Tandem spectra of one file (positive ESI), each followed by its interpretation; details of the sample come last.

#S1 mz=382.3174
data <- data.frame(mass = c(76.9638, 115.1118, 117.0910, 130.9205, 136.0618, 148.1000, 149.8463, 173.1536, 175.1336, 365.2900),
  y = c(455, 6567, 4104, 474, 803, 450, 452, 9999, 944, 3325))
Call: C19H44NO6+; most likely C19H40O6 as [M+NH4]+. No structure assigned. Observed at 4.8 min.
Peaks:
115.1118 C7H15O+
117.0910 C6H13O2+
173.1536 C10H21O2+
175.1336 C9H19O3+
365.2900 C19H41O6+ loss of NH3
Structure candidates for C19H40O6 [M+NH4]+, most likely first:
0.47 5,8,11,14-tetramethyl-4,7,10,13,16-pentaoxaicosan-2-ol, CCCCOCC(C)OCC(C)OCC(C)OCC(C)OCC(C)O
0.11 CCCCOC(C)COC(C)COC(C)COC(C)COC(C)CO
0.09 CC(C)COC(C)COC(C)COC(C)COC(C)COC(C)CO
0.33 other

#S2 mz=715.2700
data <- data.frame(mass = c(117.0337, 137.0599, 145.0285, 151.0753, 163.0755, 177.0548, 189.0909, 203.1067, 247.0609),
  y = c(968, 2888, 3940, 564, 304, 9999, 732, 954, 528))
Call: No confident match or formula. Observed at 4.9 min.

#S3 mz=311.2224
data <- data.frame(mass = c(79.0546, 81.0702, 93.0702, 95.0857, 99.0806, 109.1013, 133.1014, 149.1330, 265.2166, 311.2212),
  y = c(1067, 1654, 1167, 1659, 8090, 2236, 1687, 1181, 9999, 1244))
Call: Composition C18H31O4+; not identified further. Observed at 5.0 min.
Peaks:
79.0546 C6H7+
81.0702 C6H9+
93.0702 C7H9+
95.0857 C7H11+
99.0806 C6H11O+
109.1013 C8H13+
133.1014 C10H13+ loss of C8H18O4
149.1330 C11H17+ loss of C7H14O4
265.2166 C17H29O2+ loss of CH2O2
311.2212 C18H31O4+ (precursor)

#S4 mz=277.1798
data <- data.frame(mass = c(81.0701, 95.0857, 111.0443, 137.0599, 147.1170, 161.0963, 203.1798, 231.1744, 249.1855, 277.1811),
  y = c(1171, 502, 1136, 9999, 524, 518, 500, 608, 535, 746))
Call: Composition C17H25O3+; not identified further. Observed at 5.0 min.
Peaks:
81.0701 C6H9+ loss of C11H16O3
95.0857 C7H11+ loss of C10H14O3
111.0443 C6H7O2+ loss of C11H18O
137.0599 C8H9O2+ loss of C9H16O
147.1170 C11H15+ loss of C6H10O3
161.0963 C11H13O+ loss of C6H12O2
203.1798 C15H23+ loss of C2H2O3
231.1744 C16H23O+ loss of CH2O2
249.1855 C16H25O2+ loss of CO
277.1811 C17H25O3+ (precursor)

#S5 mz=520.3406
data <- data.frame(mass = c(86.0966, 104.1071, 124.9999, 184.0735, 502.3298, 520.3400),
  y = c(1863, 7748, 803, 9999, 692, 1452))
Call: [M+H]+ of LPC 18:2, C26H50NO7P (rule-based lipid annotation). Double-bond position and branching are not determined. Observed at 5.0 min.
Peaks:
86.0966 C5H12N+
104.1071 C5H14NO+
124.9999 C2H6O4P+
184.0735 C5H15NO4P+
502.3298 C26H49NO6P+ loss of H2O
520.3400 C26H51NO7P+ (precursor)

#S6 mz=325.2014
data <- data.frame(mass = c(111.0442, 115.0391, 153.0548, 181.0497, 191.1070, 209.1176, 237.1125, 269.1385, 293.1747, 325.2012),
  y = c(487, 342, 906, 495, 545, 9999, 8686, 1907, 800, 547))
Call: Ion formula probably C18H29O5+. Observed at 5.1 min.
Peaks:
111.0442 C6H7O2+
153.0548 C8H9O3+ loss of C10H20O2
181.0497 C9H9O4+ loss of C9H20O
191.1070 C12H15O2+ loss of C6H14O3
209.1176 C12H17O3+ loss of C6H12O2
237.1125 C13H17O4+ loss of C5H12O
269.1385 C14H21O5+ loss of C4H8
293.1747 C17H25O4+ loss of CH4O
325.2012 C18H29O5+ (precursor)

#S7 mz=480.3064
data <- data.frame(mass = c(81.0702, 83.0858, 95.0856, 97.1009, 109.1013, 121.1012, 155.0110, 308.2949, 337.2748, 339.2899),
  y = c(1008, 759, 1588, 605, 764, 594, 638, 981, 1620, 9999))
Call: [M+H]+ of LPE 18:1, C23H46NO7P (rule-based lipid annotation). Double-bond position and branching are not determined. Observed at 5.1 min.
Peaks:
81.0702 C6H9+
83.0858 C6H11+
95.0856 C7H11+
97.1009 C7H13+
109.1013 C8H13+
121.1012 C9H13+
155.0110 C3H8O5P+
308.2949 C20H38NO+ loss of C3H9O6P
337.2748 C21H37O3+ loss of C2H10NO4P
339.2899 C21H39O3+ loss of C2H8NO4P

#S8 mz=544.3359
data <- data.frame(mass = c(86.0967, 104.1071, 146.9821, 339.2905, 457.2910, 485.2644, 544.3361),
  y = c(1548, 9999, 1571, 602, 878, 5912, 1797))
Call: Lipid LPC 18:1 (C26H52NO7P, [M+Na]+), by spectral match. Observed at 5.2 min.
Peaks:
86.0967 C5H12N+
104.1071 C5H14NO+
146.9821 C2H5NaO4P+
339.2905 C21H39O3+
485.2644 C23H43NaO7P+ loss of C3H9N
544.3361 C26H52NNaO7P+ (precursor)

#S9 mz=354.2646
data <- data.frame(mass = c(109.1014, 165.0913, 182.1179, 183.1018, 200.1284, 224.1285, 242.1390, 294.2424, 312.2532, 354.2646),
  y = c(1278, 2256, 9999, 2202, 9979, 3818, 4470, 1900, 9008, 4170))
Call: Composition C20H36NO4+; not identified further. Observed at 5.2 min.
Peaks:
109.1014 C8H13+
165.0913 C10H13O2+ loss of C10H23NO2
182.1179 C10H16NO2+ loss of C10H20O2
183.1018 C10H15O3+ loss of C10H21NO
200.1284 C10H18NO3+ loss of C10H18O
224.1285 C12H18NO3+ loss of C8H18O
242.1390 C12H20NO4+ loss of C8H16
294.2424 C18H32NO2+ loss of C2H4O2
312.2532 C18H34NO3+ loss of C2H2O
354.2646 C20H36NO4+ (precursor)

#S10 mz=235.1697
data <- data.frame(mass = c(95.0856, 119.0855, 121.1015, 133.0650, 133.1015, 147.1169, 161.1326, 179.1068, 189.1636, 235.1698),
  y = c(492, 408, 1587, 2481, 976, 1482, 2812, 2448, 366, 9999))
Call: Composition C15H23O2+; not identified further. Observed at 5.2 min.
Peaks:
95.0856 C7H11+ loss of C8H12O2
119.0855 C9H11+ loss of C6H12O2
121.1015 C9H13+ loss of C6H10O2
133.0650 C9H9O+ loss of C6H14O
133.1015 C10H13+ loss of C5H10O2
147.1169 C11H15+ loss of C4H8O2
161.1326 C12H17+ loss of C3H6O2
179.1068 C11H15O2+ loss of C4H8
189.1636 C14H21+ loss of CH2O2
235.1698 C15H23O2+ (precursor)

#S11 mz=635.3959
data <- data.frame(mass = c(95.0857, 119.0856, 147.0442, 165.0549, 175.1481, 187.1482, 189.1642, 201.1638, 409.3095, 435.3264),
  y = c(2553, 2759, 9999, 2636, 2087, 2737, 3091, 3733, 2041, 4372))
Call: C39H55O7+; most likely C39H54O7 as [M+H]+. No structure assigned. Observed at 5.2 min.
Peaks:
95.0857 C7H11+
119.0856 C9H11+
147.0442 C9H7O2+
165.0549 C9H9O3+
175.1481 C13H19+
187.1482 C14H19+
189.1642 C14H21+
201.1638 C15H21+
409.3095 C28H41O2+
435.3264 C30H43O2+

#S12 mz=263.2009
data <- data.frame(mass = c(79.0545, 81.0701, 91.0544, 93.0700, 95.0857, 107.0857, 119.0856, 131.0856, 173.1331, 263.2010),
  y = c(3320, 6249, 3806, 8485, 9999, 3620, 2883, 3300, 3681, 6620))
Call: Composition C17H27O2+; not identified further. Observed at 5.3 min.
Peaks:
79.0545 C6H7+ loss of C11H20O2
81.0701 C6H9+ loss of C11H18O2
91.0544 C7H7+ loss of C10H20O2
93.0700 C7H9+ loss of C10H18O2
95.0857 C7H11+ loss of C10H16O2
107.0857 C8H11+ loss of C9H16O2
119.0856 C9H11+ loss of C8H16O2
131.0856 C10H11+ loss of C7H16O2
173.1331 C13H17+ loss of C4H10O2
263.2010 C17H27O2+ (precursor)

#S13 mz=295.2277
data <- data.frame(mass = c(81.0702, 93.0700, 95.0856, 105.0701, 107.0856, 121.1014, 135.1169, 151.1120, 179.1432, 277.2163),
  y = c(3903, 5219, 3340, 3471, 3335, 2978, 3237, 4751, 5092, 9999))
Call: C18H31O3+; most likely C18H30O3 as [M+H]+. No structure assigned. Observed at 5.3 min.
Peaks:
81.0702 C6H9+
93.0700 C7H9+
95.0856 C7H11+
105.0701 C8H9+ loss of C10H22O3
107.0856 C8H11+ loss of C10H20O3
121.1014 C9H13+ loss of C9H18O3
135.1169 C10H15+ loss of C8H16O3
151.1120 C10H15O+ loss of C8H16O2
179.1432 C12H19O+ loss of C6H12O2
277.2163 C18H29O2+ loss of H2O

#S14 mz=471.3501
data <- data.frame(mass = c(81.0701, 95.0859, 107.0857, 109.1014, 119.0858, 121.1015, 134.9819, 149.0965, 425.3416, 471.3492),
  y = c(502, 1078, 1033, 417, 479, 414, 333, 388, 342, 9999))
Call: C30H46O4, [M+H]+: enoxolone or an isomer (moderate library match). CC1(C(=O)O)CCC2(C)CCC3(C)C(=CC(=O)C4C5(C)CCC(O)C(C)(C)C5CCC43C)C2C1 The spectrum does not separate it from CC1(C(=O)O)CCC2(C)CCC3(C)C(=C2C1)CC(=O)C1C2(C)CCC(O)C(C)(C)C2CCC13C. Observed at 5.3 min.
Peaks:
81.0701 C6H9+
95.0859 C7H11+
107.0857 C8H11+
109.1014 C8H13+
119.0858 C9H11+
121.1015 C9H13+
149.0965 C10H13O+
471.3492 C30H47O4+ (precursor)

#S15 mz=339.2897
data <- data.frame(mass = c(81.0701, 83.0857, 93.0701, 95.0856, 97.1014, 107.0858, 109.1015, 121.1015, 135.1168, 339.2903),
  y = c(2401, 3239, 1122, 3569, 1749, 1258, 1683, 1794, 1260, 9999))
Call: Composition C21H39O3+; not identified further. Likely class: Glycerolipids. Observed at 5.4 min.
Peaks:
81.0701 C6H9+
83.0857 C6H11+
93.0701 C7H9+
95.0856 C7H11+
97.1014 C7H13+
107.0858 C8H11+
109.1015 C8H13+
121.1015 C9H13+
135.1168 C10H15+
339.2903 C21H39O3+ (precursor)

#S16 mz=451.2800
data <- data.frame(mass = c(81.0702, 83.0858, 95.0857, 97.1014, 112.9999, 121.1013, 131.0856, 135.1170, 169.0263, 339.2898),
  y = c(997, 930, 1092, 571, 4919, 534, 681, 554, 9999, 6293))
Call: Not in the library, but it fragments like LPA 18:1 offset by +14.0157 = +CH2. (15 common, 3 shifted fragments) That gives C22H43O7P ([M+H]+). Most simply one more CH2 (methylated form or homolog), position undetermined. The scaffold is a hypothesis. Observed at 5.4 min.
Peaks:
81.0702 C6H9+
83.0858 C6H11+
95.0857 C7H11+
97.1014 C7H13+
112.9999 CH6O4P+
121.1013 C9H13+
135.1170 C10H15+
169.0263 C4H10O5P+
339.2898 C21H39O3+ loss of CH5O4P

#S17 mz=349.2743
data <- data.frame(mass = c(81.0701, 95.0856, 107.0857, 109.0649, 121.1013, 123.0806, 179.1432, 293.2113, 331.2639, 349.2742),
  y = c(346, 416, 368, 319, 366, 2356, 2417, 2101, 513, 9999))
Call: Composition C22H37O3+; not identified further. Observed at 5.4 min.
Peaks:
81.0701 C6H9+
95.0856 C7H11+
107.0857 C8H11+
109.0649 C7H9O+
121.1013 C9H13+
123.0806 C8H11O+
179.1432 C12H19O+ loss of C10H18O2
293.2113 C18H29O3+ loss of C4H8
331.2639 C22H35O2+ loss of H2O
349.2742 C22H37O3+ (precursor)

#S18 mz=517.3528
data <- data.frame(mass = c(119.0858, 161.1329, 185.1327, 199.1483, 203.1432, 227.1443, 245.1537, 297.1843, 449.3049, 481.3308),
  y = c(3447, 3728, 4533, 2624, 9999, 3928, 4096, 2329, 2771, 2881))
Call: Composition C31H49O6+; not identified further. Observed at 5.4 min.
Peaks:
119.0858 C9H11+
161.1329 C12H17+
185.1327 C14H17+
199.1483 C15H19+
203.1432 C14H19O+
227.1443 C16H19O+
245.1537 C16H21O2+
297.1843 C20H25O2+
449.3049 C30H41O3+ loss of CH8O3
481.3308 C31H45O4+ loss of 2 H2O

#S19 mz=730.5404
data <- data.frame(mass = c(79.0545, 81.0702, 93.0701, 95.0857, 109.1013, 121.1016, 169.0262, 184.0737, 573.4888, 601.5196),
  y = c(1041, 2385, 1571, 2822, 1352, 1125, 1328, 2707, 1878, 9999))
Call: Composition C40H77NO8P+; not identified further. Likely class: Glycerophospholipids. Observed at 5.4 min.
Peaks:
79.0545 C6H7+
81.0702 C6H9+
93.0701 C7H9+
95.0857 C7H11+
109.1013 C8H13+
121.1016 C9H13+
169.0262 C4H10O5P+
184.0737 C5H15NO4P+
573.4888 C37H65O4+ loss of C3H12NO4P
601.5196 C39H69O4+ loss of CH8NO4P

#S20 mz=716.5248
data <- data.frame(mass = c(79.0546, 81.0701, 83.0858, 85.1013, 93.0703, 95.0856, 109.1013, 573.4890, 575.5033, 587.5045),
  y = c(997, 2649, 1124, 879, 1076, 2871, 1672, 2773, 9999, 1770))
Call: Composition C39H75NO8P+; not identified further. Likely class: Glycerophospholipids. Observed at 5.4 min.
Peaks:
79.0546 C6H7+
81.0701 C6H9+
83.0858 C6H11+
85.1013 C6H13+
93.0703 C7H9+
95.0856 C7H11+
109.1013 C8H13+
573.4890 C37H65O4+ loss of C2H10NO4P
575.5033 C37H67O4+ loss of C2H8NO4P
587.5045 C38H67O4+ loss of CH8NO4P

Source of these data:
Organism or sample type: Cucumis melo
Instrument: q-exactive
Sample metadata: treatment: seed bacterization with Bacillus subtilis 3610; material: root; time: 45 days plant
Title: Bacterized plants 2 - control and 3610
